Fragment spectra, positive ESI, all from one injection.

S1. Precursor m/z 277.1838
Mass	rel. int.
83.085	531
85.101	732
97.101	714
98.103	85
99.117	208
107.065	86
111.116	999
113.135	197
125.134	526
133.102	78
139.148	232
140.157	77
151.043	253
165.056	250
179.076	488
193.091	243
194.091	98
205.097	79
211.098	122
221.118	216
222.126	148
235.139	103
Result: Composition C14H29O3S+; not identified further. RT = 4.6 min.
Peak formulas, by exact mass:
- 83.085 C6H11+
- 85.101 C6H13+
- 97.101 C7H13+
- 99.117 C7H15+
- 111.116 C8H15+
- 133.102 C10H13+
- 139.148 C10H19+
- 193.091 C8H17O3S+ (C6H12 lost)
- 221.118 C10H21O3S+ (C4H8 lost)

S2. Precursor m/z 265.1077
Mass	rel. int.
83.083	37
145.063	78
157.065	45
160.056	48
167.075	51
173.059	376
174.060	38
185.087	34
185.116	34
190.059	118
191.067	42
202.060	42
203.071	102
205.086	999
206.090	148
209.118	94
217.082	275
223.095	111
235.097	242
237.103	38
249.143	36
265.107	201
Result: Composition C14H17O5+; not identified further. RT = 3.1 min.
Peak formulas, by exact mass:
- 145.063 C10H9O+
- 157.065 C11H9O+
- 173.059 C11H9O2+ (C3H8O3 lost)
- 203.071 C12H11O3+ (C2H6O2 lost)
- 205.086 C12H13O3+ (C2H4O2 lost)
- 209.118 C12H17O3+ (C2O2 lost)
- 223.095 C12H15O4+ (C2H2O lost)
- 235.097 C13H15O4+ (CH2O lost)
- 265.107 C14H17O5+ (precursor)

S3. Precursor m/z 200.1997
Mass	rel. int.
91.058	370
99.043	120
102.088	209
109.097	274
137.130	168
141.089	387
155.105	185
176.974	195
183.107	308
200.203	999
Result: Unknown. RT = 2.1 min

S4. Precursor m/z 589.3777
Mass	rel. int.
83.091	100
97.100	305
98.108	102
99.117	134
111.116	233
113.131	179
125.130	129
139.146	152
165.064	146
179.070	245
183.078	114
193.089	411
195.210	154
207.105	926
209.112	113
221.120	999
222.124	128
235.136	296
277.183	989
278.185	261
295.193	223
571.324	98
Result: Composition C28H61O8S2+; not identified further. RT = 4.7 min.
Peak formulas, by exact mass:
- 97.100 C7H13+
- 99.117 C7H15+
- 111.116 C8H15+
- 179.070 C10H11O3+
- 193.089 C8H17O3S+
- 195.210 C14H27+
- 207.105 C9H19O3S+
- 221.120 C10H21O3S+
- 235.136 C11H23O3S+
- 277.183 C14H29O3S+
- 295.193 C14H31O4S+

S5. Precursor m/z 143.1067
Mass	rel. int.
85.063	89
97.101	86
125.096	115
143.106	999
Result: Likely formula C8H14O2 ([M+H]+, ion C8H15O2+). RT = 1.3 min.
Peak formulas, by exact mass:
- 97.101 C7H13+ (CH2O2 lost)
- 125.096 C8H13O+ (H2O lost)
- 143.106 C8H15O2+ (precursor)
Chance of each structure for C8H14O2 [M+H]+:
- 1-(2-methyloxolan-2-yl)propan-1-one, CCC(=O)C1(C)CCCO1 15%
- 3-methyl-1,4-dioxaspiro[4.4]nonane, CC1COC2(CCCC2)O1 9%
- CCCC1CCCC(=O)O1 9%
- gamma-Octanolactone, CCCCC1CCC(=O)O1 5%
- something else 62%

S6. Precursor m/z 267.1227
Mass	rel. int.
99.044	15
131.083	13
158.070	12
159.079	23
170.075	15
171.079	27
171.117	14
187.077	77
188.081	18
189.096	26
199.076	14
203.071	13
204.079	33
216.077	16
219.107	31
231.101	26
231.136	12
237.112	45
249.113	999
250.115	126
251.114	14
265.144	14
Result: Composition C14H19O5+; not identified further. RT = 2.9 min.
Peak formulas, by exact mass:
- 237.112 C13H17O4+ (CH2O lost)
- 249.113 C14H17O4+ (H2O lost)

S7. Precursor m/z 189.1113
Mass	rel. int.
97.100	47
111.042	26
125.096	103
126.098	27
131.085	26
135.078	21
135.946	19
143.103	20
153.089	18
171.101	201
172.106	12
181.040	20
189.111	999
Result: Putatively Azelaic acid (C9H16O4, [M+H]+): C(CCCCC(=O)O)CCC(=O)O. RT = 3.1 min.
Peak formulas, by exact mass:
- 97.100 C7H13+ (C2H4O4 lost)
- 125.096 C8H13O+ (CH2O2 + H2O lost)
- 171.101 C9H15O3+ (H2O lost)
- 189.111 C9H17O4+ (precursor)

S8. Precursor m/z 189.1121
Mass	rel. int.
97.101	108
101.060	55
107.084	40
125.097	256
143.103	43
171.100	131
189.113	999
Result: Neutral formula C9H16O4 ([M+H]+); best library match Azelaic acid, SMILES O=C(O)CCCCCCCC(=O)O. In shorthand, FA 9:1;O2. RT = 3.1 min.
Peak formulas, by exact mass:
- 97.101 C7H13+ (C2H4O4 lost)
- 125.097 C8H13O+ (CH2O2 + H2O lost)
- 189.113 C9H17O4+ (precursor)

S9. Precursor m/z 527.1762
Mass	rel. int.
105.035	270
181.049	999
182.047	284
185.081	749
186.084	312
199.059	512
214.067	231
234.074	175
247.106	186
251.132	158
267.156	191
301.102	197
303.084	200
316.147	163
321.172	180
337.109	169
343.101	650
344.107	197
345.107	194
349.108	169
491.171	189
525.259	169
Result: Composition C24H31O13+; not identified further. RT = 3.3 min.
Peak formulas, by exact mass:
- 181.049 C9H9O4+
- 185.081 C9H13O4+
- 199.059 C9H11O5+
- 303.084 C16H15O6+
- 321.172 C18H25O5+
- 343.101 C15H19O9+
- 349.108 C21H17O5+
Chance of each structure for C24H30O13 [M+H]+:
- COc1cc(C(=O)OCC2OC(Oc3cc(OC)c(OC)c(OC)c3)C(O)C(O)C2O)cc(OC)c1O 10%
- something else 90%

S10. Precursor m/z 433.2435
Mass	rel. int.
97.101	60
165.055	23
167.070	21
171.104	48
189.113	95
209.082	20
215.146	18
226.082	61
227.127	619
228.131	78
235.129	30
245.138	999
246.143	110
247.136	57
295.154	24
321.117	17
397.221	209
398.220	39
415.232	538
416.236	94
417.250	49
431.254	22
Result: Tentative composition C21H37O9+. RT = 4.3 min.
Peak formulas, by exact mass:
- 97.101 C7H13+
- 189.113 C9H17O4+
- 227.127 C12H19O4+
- 245.138 C12H21O5+
- 397.221 C21H33O7+ (2 H2O lost)
- 415.232 C21H35O8+ (H2O lost)

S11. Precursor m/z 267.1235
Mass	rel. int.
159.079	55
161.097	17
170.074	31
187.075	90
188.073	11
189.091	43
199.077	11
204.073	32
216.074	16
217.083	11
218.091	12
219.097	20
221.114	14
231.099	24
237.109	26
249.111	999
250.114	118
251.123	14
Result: Likely formula C14H18O5 ([M+H]+, ion C14H19O5+). RT = 2.7 min.
Peak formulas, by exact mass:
- 187.075 C12H11O2+ (C2H8O3 lost)
- 189.091 C12H13O2+ (C2H6O3 lost)
- 249.111 C14H17O4+ (H2O lost)

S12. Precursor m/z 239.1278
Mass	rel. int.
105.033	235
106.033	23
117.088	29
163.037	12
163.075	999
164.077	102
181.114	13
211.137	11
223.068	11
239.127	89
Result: Likely formula C13H18O4 ([M+H]+, ion C13H19O4+). RT = 4.0 min.
Peak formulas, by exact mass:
- 105.033 C7H5O+
- 163.075 C10H11O2+ (C3H8O2 lost)
- 239.127 C13H19O4+ (precursor)
Chance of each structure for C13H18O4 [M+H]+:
- 1-(2-hydroxypropoxy)propan-2-yl benzoate, CC(O)COCC(C)OC(=O)c1ccccc1 30%
- 3-(3-hydroxypropoxy)propyl benzoate, O=C(OCCCOCCCO)c1ccccc1 12%
- 2-(2-hydroxypropoxy)propyl benzoate, CC(O)COC(C)COC(=O)c1ccccc1 6%
- 1-(1-hydroxypropan-2-yloxy)propan-2-yl benzoate, CC(CO)OCC(C)OC(=O)c1ccccc1 6%
- 2-(1-hydroxypropan-2-yloxy)propyl benzoate, CC(CO)OC(C)COC(=O)c1ccccc1 3%
- something else 43%

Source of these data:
Organism: Homo sapiens
Instrument: maXis
Preparation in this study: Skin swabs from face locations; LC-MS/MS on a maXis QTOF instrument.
Sample metadata: treatment: Colgate facial cleanser; material: facial skin swab; time: day 14, 24 hours after use
Data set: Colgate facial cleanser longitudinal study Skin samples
